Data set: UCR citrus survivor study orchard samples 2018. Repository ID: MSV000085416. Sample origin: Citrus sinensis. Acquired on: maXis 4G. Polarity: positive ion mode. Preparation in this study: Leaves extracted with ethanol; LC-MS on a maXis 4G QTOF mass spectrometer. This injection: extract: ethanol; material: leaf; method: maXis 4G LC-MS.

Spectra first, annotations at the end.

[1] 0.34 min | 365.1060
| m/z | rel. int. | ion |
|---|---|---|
| 85.028 | 19 | C4H5O2+ |
| 98.973 | 15 |  |
| 99.085 | 11 |  |
| 116.070 | 21 |  |
| 121.064 | 108 | C8H9O+ |
| 122.068 | 11 |  |
| 127.037 | 25 | C4H8NaO3+ |
| 128.041 | 11 |  |
| 132.102 | 14 |  |
| 135.068 | 10 |  |
| 136.056 | 13 |  |
| 138.090 | 70 |  |
| 142.088 | 10 |  |
| 145.033 | 14 |  |
| 150.092 | 18 |  |
| 160.073 | 42 |  |
| 165.956 | 10 |  |
| 173.120 | 10 |  |
| 175.062 | 12 |  |
| 185.044 | 187 | C8H9O5+ |
| 186.051 | 10 |  |
| 203.052 | 222 | C6H12NaO6+ |
| 204.055 | 29 |  |
| 214.060 | 11 |  |
| 219.012 | 13 |  |
| 219.134 | 13 |  |
| 221.067 | 13 |  |
| 231.084 | 18 | C8H16NaO6+ |
| 245.132 | 10 |  |
| 259.095 | 18 |  |
| 275.024 | 11 |  |
| 317.077 | 14 |  |
| 321.026 | 21 |  |
| 322.129 | 14 |  |
| 363.102 | 17 |  |
| 365.106 | 999 |  |
[2] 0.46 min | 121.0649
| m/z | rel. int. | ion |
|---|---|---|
| 77.038 | 25 | C6H5+ |
| 79.055 | 10 | C6H7+ |
| 80.048 | 6 |  |
| 91.055 | 57 | C7H7+ |
| 92.059 | 11 |  |
| 93.070 | 125 | C7H9+ |
| 94.073 | 25 |  |
| 95.048 | 18 | C6H7O+ |
| 103.055 | 62 | C8H7+ |
| 121.065 | 999 | precursor |
[3] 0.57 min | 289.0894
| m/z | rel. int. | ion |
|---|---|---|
| 81.032 | 11 | C3H6NaO+ |
| 109.028 | 13 | C6H5O2+ |
| 127.037 | 83 | C4H8NaO3+ |
| 143.034 | 5 |  |
| 145.050 | 9 | C6H9O4+ |
| 173.093 | 8 |  |
| 185.042 | 44 | C6H10NaO5+ |
| 185.129 | 7 |  |
| 200.083 | 7 |  |
| 203.053 | 132 | C6H12NaO6+ |
| 204.059 | 10 |  |
| 229.086 | 48 |  |
| 230.094 | 16 |  |
| 231.047 | 6 | C7H12NaO7+ |
| 242.062 | 8 |  |
| 243.048 | 25 | C8H12NaO7+ |
| 251.067 | 36 |  |
| 259.099 | 7 |  |
| 263.068 | 7 |  |
| 287.134 | 6 |  |
| 289.090 | 999 | precursor |
[4] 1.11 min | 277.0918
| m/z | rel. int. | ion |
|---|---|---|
| 81.033 | 252 | C5H5O+ |
| 85.028 | 234 | C4H5O2+ |
| 87.008 | 130 | C3H3O3+ |
| 97.026 | 29 |  |
| 99.045 | 133 | C5H7O2+ |
| 105.019 | 70 | C3H5O4+ |
| 109.029 | 324 | C6H5O2+ |
| 110.032 | 23 |  |
| 127.010 | 25 |  |
| 127.039 | 999 | C6H7O3+ |
| 128.043 | 125 |  |
| 129.021 | 59 |  |
| 145.049 | 29 |  |
| 213.038 | 38 |  |
| 231.050 | 301 | C9H11O7+ |
| 232.054 | 32 |  |
| 259.097 | 36 |  |
[5] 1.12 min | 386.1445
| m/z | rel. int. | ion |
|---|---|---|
| 85.029 | 22 |  |
| 109.027 | 16 |  |
| 121.065 | 777 | C8H9O+ |
| 122.067 | 60 |  |
| 127.039 | 62 | C6H7O3+ |
| 138.091 | 205 | C8H12NO+ |
| 139.095 | 16 |  |
| 145.030 | 18 |  |
| 145.049 | 16 |  |
| 177.055 | 180 | C10H9O3+ |
| 178.058 | 20 |  |
| 187.062 | 20 |  |
| 300.145 | 42 | C14H22NO6+ |
| 342.155 | 38 | C16H24NO7+ |
| 386.145 | 999 | precursor |
[6] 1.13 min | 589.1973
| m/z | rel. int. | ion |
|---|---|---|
| 81.033 | 89 | C5H5O+ |
| 85.028 | 364 | C4H5O2+ |
| 87.007 | 130 | C3H3O3+ |
| 97.028 | 141 | C5H5O2+ |
| 99.044 | 49 | C5H7O2+ |
| 105.018 | 929 | C3H5O4+ |
| 109.028 | 257 | C6H5O2+ |
| 127.039 | 999 | C6H7O3+ |
| 128.042 | 137 |  |
| 145.049 | 492 | C6H9O4+ |
| 159.029 | 59 | C6H7O5+ |
| 162.055 | 42 |  |
| 169.051 | 45 |  |
| 177.053 | 195 |  |
| 189.040 | 146 | C7H9O6+ |
| 205.097 | 45 |  |
| 213.039 | 268 | C9H9O6+ |
| 231.050 | 838 | C9H11O7+ |
| 232.051 | 126 |  |
| 249.061 | 629 | C9H13O8+ |
| 250.062 | 67 |  |
| 259.099 | 91 |  |
| 265.154 | 241 |  |
| 273.060 | 120 | C11H13O8+ |
| 277.094 | 483 |  |
| 278.097 | 61 |  |
| 297.061 | 94 | C13H13O8+ |
| 327.157 | 75 |  |
| 328.159 | 63 |  |
| 339.069 | 97 |  |
| 357.081 | 90 |  |
| 425.072 | 51 |  |
| 443.074 | 50 |  |
| 461.090 | 151 |  |
| 479.104 | 201 |  |
| 480.105 | 47 |  |
[7] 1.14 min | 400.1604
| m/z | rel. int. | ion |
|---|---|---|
| 85.028 | 81 | C4H5O2+ |
| 93.072 | 23 |  |
| 105.033 | 44 | C7H5O+ |
| 121.065 | 696 | C8H9O+ |
| 122.069 | 82 |  |
| 127.039 | 84 | C6H7O3+ |
| 129.020 | 14 |  |
| 129.056 | 15 |  |
| 136.037 | 52 |  |
| 145.024 | 38 |  |
| 152.107 | 265 | C9H14NO+ |
| 153.110 | 15 |  |
| 154.050 | 60 | C7H8NO3+ |
| 154.096 | 14 |  |
| 163.078 | 20 |  |
| 169.052 | 14 |  |
| 175.116 | 23 |  |
| 177.055 | 134 | C10H9O3+ |
| 187.061 | 51 |  |
| 211.024 | 15 |  |
| 222.075 | 14 |  |
| 229.088 | 17 |  |
| 268.082 | 19 |  |
| 280.089 | 43 |  |
| 298.090 | 18 |  |
| 314.160 | 48 | C15H24NO6+ |
| 356.169 | 79 |  |
| 357.181 | 25 |  |
| 380.194 | 17 |  |
| 389.034 | 16 |  |
| 398.074 | 96 |  |
| 400.161 | 999 | precursor |
[8] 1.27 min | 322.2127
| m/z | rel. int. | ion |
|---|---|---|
| 85.029 | 14 |  |
| 103.053 | 14 |  |
| 117.033 | 70 | C8H5O+ |
| 127.038 | 26 |  |
| 127.111 | 26 |  |
| 129.138 | 43 | C7H17N2+ |
| 144.045 | 36 | C9H6NO+ |
| 145.028 | 342 | C9H5O2+ |
| 146.034 | 39 |  |
| 146.166 | 27 | C7H20N3+ |
| 149.059 | 39 | C9H9O2+ |
| 162.054 | 484 | C9H8NO2+ |
| 163.060 | 19 |  |
| 163.135 | 14 |  |
| 177.054 | 645 | C10H9O3+ |
| 178.059 | 57 |  |
| 234.112 | 56 | C13H16NO3+ |
| 235.113 | 15 |  |
| 248.129 | 44 | C14H18NO3+ |
| 281.080 | 131 |  |
| 299.087 | 17 |  |
| 305.185 | 60 | C17H25N2O3+ |
| 322.213 | 999 | precursor |
[9] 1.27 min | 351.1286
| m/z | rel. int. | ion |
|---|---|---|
| 81.033 | 107 | C5H5O+ |
| 85.028 | 796 | C4H5O2+ |
| 86.033 | 78 |  |
| 87.008 | 271 | C3H3O3+ |
| 97.028 | 381 | C5H5O2+ |
| 99.044 | 63 | C5H7O2+ |
| 105.018 | 999 | C3H5O4+ |
| 109.028 | 158 | C6H5O2+ |
| 111.079 | 50 | C7H11O+ |
| 127.039 | 916 | C6H7O3+ |
| 128.041 | 97 |  |
| 129.020 | 68 |  |
| 144.086 | 48 |  |
| 145.049 | 901 | C6H9O4+ |
| 147.027 | 78 |  |
| 153.130 | 46 |  |
| 157.121 | 46 |  |
| 159.029 | 130 | C6H7O5+ |
| 160.076 | 53 |  |
| 163.059 | 46 |  |
| 169.120 | 54 |  |
| 171.029 | 47 | C7H7O5+ |
| 177.055 | 80 | C10H9O3+ |
| 187.132 | 53 |  |
| 189.037 | 91 |  |
| 190.086 | 666 |  |
| 191.091 | 68 |  |
| 192.069 | 60 |  |
| 205.034 | 46 | C7H9O7+ |
| 213.043 | 48 |  |
| 217.050 | 175 | C12H9O4+ |
| 231.050 | 339 | C9H11O7+ |
| 232.055 | 56 |  |
| 247.061 | 80 |  |
| 249.059 | 259 |  |
| 349.143 | 282 |  |
[10] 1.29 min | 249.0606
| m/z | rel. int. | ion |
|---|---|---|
| 81.034 | 174 | C5H5O+ |
| 85.028 | 999 | C4H5O2+ |
| 86.099 | 68 |  |
| 87.007 | 279 | C3H3O3+ |
| 87.044 | 39 |  |
| 89.020 | 33 |  |
| 91.043 | 39 |  |
| 97.028 | 120 | C5H5O2+ |
| 99.044 | 178 | C5H7O2+ |
| 100.047 | 64 |  |
| 101.078 | 35 |  |
| 103.044 | 35 |  |
| 105.019 | 286 | C3H5O4+ |
| 109.028 | 162 | C6H5O2+ |
| 109.075 | 35 |  |
| 111.075 | 35 |  |
| 119.087 | 37 |  |
| 127.039 | 656 | C6H7O3+ |
| 128.042 | 109 |  |
| 129.018 | 69 | C5H5O4+ |
| 145.028 | 110 |  |
| 145.049 | 182 | C6H9O4+ |
| 147.030 | 61 | C5H7O5+ |
| 156.079 | 82 |  |
| 159.030 | 148 |  |
| 159.070 | 37 |  |
| 164.069 | 45 |  |
| 175.078 | 42 |  |
| 177.053 | 176 |  |
| 188.079 | 35 |  |
| 189.040 | 87 |  |
| 204.070 | 35 |  |
| 212.067 | 61 |  |
| 213.043 | 50 |  |
| 231.052 | 233 |  |
| 232.093 | 35 |  |
[11] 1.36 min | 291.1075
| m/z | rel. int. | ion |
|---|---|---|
| 81.033 | 198 | C5H5O+ |
| 85.028 | 167 | C4H5O2+ |
| 87.009 | 57 |  |
| 97.029 | 27 |  |
| 99.043 | 69 | C5H7O2+ |
| 105.017 | 32 |  |
| 109.028 | 228 | C6H5O2+ |
| 127.039 | 999 | C6H7O3+ |
| 128.042 | 87 |  |
| 128.070 | 25 |  |
| 129.019 | 22 |  |
| 145.051 | 27 |  |
| 147.028 | 23 |  |
| 200.068 | 23 |  |
| 202.084 | 40 |  |
| 213.038 | 77 |  |
| 229.088 | 29 |  |
| 230.119 | 73 |  |
| 231.051 | 244 |  |
| 232.051 | 35 |  |
| 251.067 | 67 |  |
| 252.074 | 22 |  |
| 272.126 | 27 |  |
| 289.091 | 44 |  |
[12] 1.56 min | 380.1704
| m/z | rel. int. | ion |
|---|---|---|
| 85.028 | 16 |  |
| 127.039 | 16 |  |
| 145.049 | 14 |  |
| 159.067 | 20 |  |
| 173.084 | 10 |  |
| 174.091 | 109 | C11H12NO+ |
| 175.095 | 10 |  |
| 186.094 | 10 |  |
| 198.091 | 10 |  |
| 200.108 | 71 | C13H14NO+ |
| 201.112 | 13 |  |
| 202.086 | 19 | C12H12NO2+ |
| 216.103 | 9 |  |
| 218.118 | 439 | C13H16NO2+ |
| 219.121 | 53 |  |
| 220.097 | 29 | C12H14NO3+ |
| 228.102 | 28 | C14H14NO2+ |
| 230.119 | 9 |  |
| 260.128 | 22 | C15H18NO3+ |
| 336.144 | 56 | C17H22NO6+ |
| 360.239 | 9 |  |
| 380.171 | 999 | precursor |
[13] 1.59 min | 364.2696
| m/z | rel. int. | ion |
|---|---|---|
| 81.070 | 30 |  |
| 101.060 | 24 |  |
| 119.085 | 20 |  |
| 120.079 | 25 |  |
| 127.040 | 20 |  |
| 133.102 | 38 |  |
| 145.050 | 32 |  |
| 245.106 | 48 |  |
| 281.151 | 25 |  |
| 310.239 | 31 |  |
| 326.233 | 39 |  |
| 328.248 | 96 | C18H34NO4+ |
| 344.245 | 69 |  |
| 346.259 | 999 | C18H36NO5+ |
| 347.263 | 172 |  |
| 364.270 | 182 | precursor |
[14] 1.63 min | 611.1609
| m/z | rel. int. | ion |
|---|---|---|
| 177.055 | 437 | C10H9O3+ |
| 229.085 | 288 | C14H13O3+ |
| 310.048 | 174 |  |
| 311.056 | 530 | C17H11O6+ |
| 312.058 | 227 |  |
| 323.055 | 429 | C18H11O6+ |
| 325.065 | 153 |  |
| 337.072 | 156 | C19H13O6+ |
| 341.065 | 755 | C18H13O7+ |
| 351.086 | 242 | C20H15O6+ |
| 353.064 | 629 | C19H13O7+ |
| 363.086 | 140 |  |
| 365.063 | 184 |  |
| 367.077 | 144 |  |
| 371.076 | 209 | C19H15O8+ |
| 372.129 | 137 |  |
| 391.079 | 179 |  |
| 395.078 | 403 |  |
| 407.076 | 251 |  |
| 419.076 | 197 |  |
| 425.084 | 204 |  |
| 437.091 | 292 |  |
| 443.095 | 206 |  |
| 455.097 | 265 |  |
| 473.107 | 810 | C23H21O11+ |
| 474.112 | 215 |  |
| 491.120 | 422 | C23H23O12+ |
| 492.128 | 179 |  |
| 497.113 | 137 | C18H25O16+ |
| 545.125 | 273 |  |
| 557.130 | 200 | C27H25O13+ |
| 575.137 | 317 |  |
| 593.150 | 999 | C27H29O15+ |
| 594.158 | 413 | C27H30O15+• |
| 608.214 | 145 |  |
| 611.158 | 703 | precursor |
[15] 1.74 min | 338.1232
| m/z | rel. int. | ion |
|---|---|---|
| 85.028 | 26 |  |
| 91.054 | 21 |  |
| 132.044 | 39 |  |
| 134.059 | 30 |  |
| 175.039 | 26 |  |
| 176.071 | 999 | C10H10NO2+ |
| 177.056 | 69 |  |
| 177.074 | 100 |  |
| 178.051 | 387 | C9H8NO3+ |
| 179.053 | 21 |  |
[16] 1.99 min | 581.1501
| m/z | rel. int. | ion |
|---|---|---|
| 165.018 | 54 |  |
| 175.039 | 28 |  |
| 177.055 | 37 |  |
| 207.065 | 34 |  |
| 249.112 | 27 |  |
| 283.058 | 50 |  |
| 287.055 | 64 | C15H11O6+ |
| 297.074 | 46 |  |
| 299.055 | 750 | C16H11O6+ |
| 300.060 | 212 |  |
| 301.065 | 37 |  |
| 311.055 | 101 | C17H11O6+ |
| 313.070 | 33 | C17H13O6+ |
| 324.060 | 30 |  |
| 325.070 | 165 | C18H13O6+ |
| 326.072 | 41 |  |
| 329.066 | 924 | C17H13O7+ |
| 330.069 | 202 |  |
| 339.087 | 122 |  |
| 349.070 | 30 |  |
| 353.065 | 354 | C19H13O7+ |
| 354.067 | 65 |  |
| 365.066 | 114 |  |
| 367.081 | 48 | C20H15O7+ |
| 377.066 | 93 |  |
| 383.077 | 159 | C20H15O8+ |
| 395.077 | 185 |  |
| 396.080 | 60 |  |
| 413.086 | 230 | C21H17O9+ |
| 414.096 | 34 |  |
| 431.098 | 314 | C21H19O10+ |
| 432.102 | 75 |  |
| 449.108 | 999 | C21H21O11+ |
| 450.112 | 274 |  |
| 451.114 | 47 |  |
| 581.152 | 312 | precursor |
[17] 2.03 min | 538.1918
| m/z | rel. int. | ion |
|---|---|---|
| 119.049 | 56 | C8H7O+ |
| 124.076 | 64 | C7H10NO+ |
| 127.040 | 26 |  |
| 134.061 | 87 |  |
| 137.060 | 57 | C8H9O2+ |
| 147.043 | 87 | C9H7O2+ |
| 149.059 | 29 |  |
| 150.091 | 208 | C9H12NO+ |
| 152.071 | 236 | C8H10NO2+ |
| 153.072 | 33 |  |
| 170.082 | 186 | C8H12NO3+ |
| 175.039 | 310 | C10H7O3+ |
| 176.043 | 33 |  |
| 177.054 | 147 | C10H9O3+ |
| 178.058 | 28 |  |
| 179.071 | 25 |  |
| 201.055 | 73 | C12H9O3+ |
| 207.066 | 768 | C11H11O4+ |
| 208.069 | 84 |  |
| 209.080 | 70 | C11H13O4+ |
| 279.172 | 33 |  |
| 281.080 | 182 | C17H13O4+ |
| 325.108 | 44 | C19H17O5+ |
| 332.135 | 57 | C14H22NO8+ |
| 337.106 | 28 |  |
| 340.116 | 25 |  |
| 351.107 | 40 | C17H19O8+ |
| 355.119 | 83 | C23H17NO3+• |
| 356.120 | 32 |  |
| 369.112 | 40 |  |
| 518.202 | 173 |  |
| 519.209 | 57 |  |
| 520.183 | 116 |  |
| 521.189 | 27 |  |
| 536.214 | 98 |  |
| 538.192 | 999 | precursor |
[18] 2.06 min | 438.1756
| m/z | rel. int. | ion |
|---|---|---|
| 85.029 | 20 | C4H5O2+ |
| 152.070 | 21 |  |
| 169.096 | 25 |  |
| 193.049 | 22 | C10H9O4+ |
| 204.065 | 261 | C11H10NO3+ |
| 205.068 | 37 |  |
| 226.087 | 40 |  |
| 228.065 | 34 |  |
| 258.112 | 266 | C15H16NO3+ |
| 259.116 | 45 |  |
| 276.123 | 923 | C15H18NO4+ |
| 277.127 | 154 |  |
| 278.128 | 19 |  |
| 438.176 | 999 | precursor |

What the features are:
1 (365.1060): Composition C12H22NaO11+; not identified further.
2 (121.0649): Composition C8H9O+; not identified further.
3 (289.0894): Likely formula C10H18O8 ([M+Na]+, ion C10H18NaO8+).
Ranked candidates for C10H18O8 [M+Na]+: 50% CC(C)(OC1OC(CO)C(O)C(O)C1O)C(=O)O; 50% something else
4 (277.0918): Composition C11H17O8+; not identified further. Co-elutes with 6, which gives this ion as a fragment: possibly formed in the source.
5 (386.1445): Likely formula C17H23NO9 ([M+H]+, ion C17H24NO9+).
Ranked candidates for C17H23NO9 [M+H]+: 21% NCCc1ccc(OC2OC(COC(=O)CC(=O)O)C(O)C(O)C2O)cc1 (in silico); 79% something else
6 (589.1973): Composition C22H37O18+; not identified further.
7 (400.1604): Likely formula C18H25NO9 ([M+H]+, ion C18H26NO9+).
Ranked candidates for C18H25NO9 [M+H]+: 22% CNCCc1ccc(OC2OC(COC(=O)CC(=O)O)C(O)C(O)C2O)cc1 (in silico); 78% something else
8 (322.2127): Likely formula C17H27N3O3 ([M+H]+, ion C17H28N3O3+).
Ranked candidates for C17H27N3O3 [M+H]+: 30% COc1cc(C=CC(=O)NCCCCNCCCN)ccc1O; 6% COc1cc(C=CC(=O)NCCCNCCCCN)ccc1O (in silico); 64% something else
9 (351.1286): Likely formula C14H22O10 ([M+H]+, ion C14H23O10+).
10 (249.0606): Composition C9H13O8+; not identified further.
Ranked candidates: 12% O=C(O)CC(=O)OCC1OC(O)C(O)C(O)C1O as [M+H-H2O]+; 3% O=C1CC(=O)OC2C(O)C(O)OC(CO1)C2O as [M+H]+; 85% something else
11 (291.1075): Composition C12H19O8+; not identified further.
12 (380.1704): Likely formula C19H25NO7 ([M+H]+, ion C19H26NO7+).
13 (364.2696): Likely formula C18H37NO6 ([M+H]+, ion C18H38NO6+).
Ranked candidates for C18H37NO6 [M+H]+: 11% OCCCC(O)CCCCCCCCC(O)C1NC(CO)C(O)C1O; 4% OCCCC(O)C(O)CCCCCCCCC1NC(CO)C(O)C1O; 4% OCCCCC(O)CCCCCCCC(O)C1NC(CO)C(O)C1O (in silico); 81% something else
14 (611.1609): Composition C27H31O16+; not identified further.
15 (338.1232): Likely formula C16H19NO7 ([M+H]+, ion C16H20NO7+).
Ranked candidates for C16H19NO7 [M+H]+: 14% Cn1c(=O)cc(OC2OC(CO)C(O)C(O)C2O)c2ccccc21 (in silico); 86% something else
16 (581.1501): [M+H]+ of 2''-O-beta-D-Xylopyranosylorientin (C26H28O15); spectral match. OCC1OC(c2c(O)cc(O)c3c(=O)cc(-c4ccc(O)c(O)c4)oc23)C(OC2OCC(O)C(O)C2O)C(O)C1O Isomers are not excluded.
17 (538.1918): Likely formula C25H31NO12 ([M+H]+, ion C25H32NO12+).
Ranked candidates for C25H31NO12 [M+H]+: 18% COc1cc(C=CC(=O)OCC2OC(OCc3cnc(C)c(O)c3CO)C(O)C(O)C2O)cc(OC)c1O (in silico); 82% something else
18 (438.1756): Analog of sec-o-Glucosylhamaudol (Cc1cc(=O)c2c(O)c3c(cc2o1)OC(C)(C)C(OC1OC(CO)C(O)C(O)C1O)C3); mass difference -0.9840, +HN -O. That gives C21H27NO9 ([M+H]+). Probably O replaced by NH (such as acid to amide); the site is not known. The scaffold is a hypothesis.
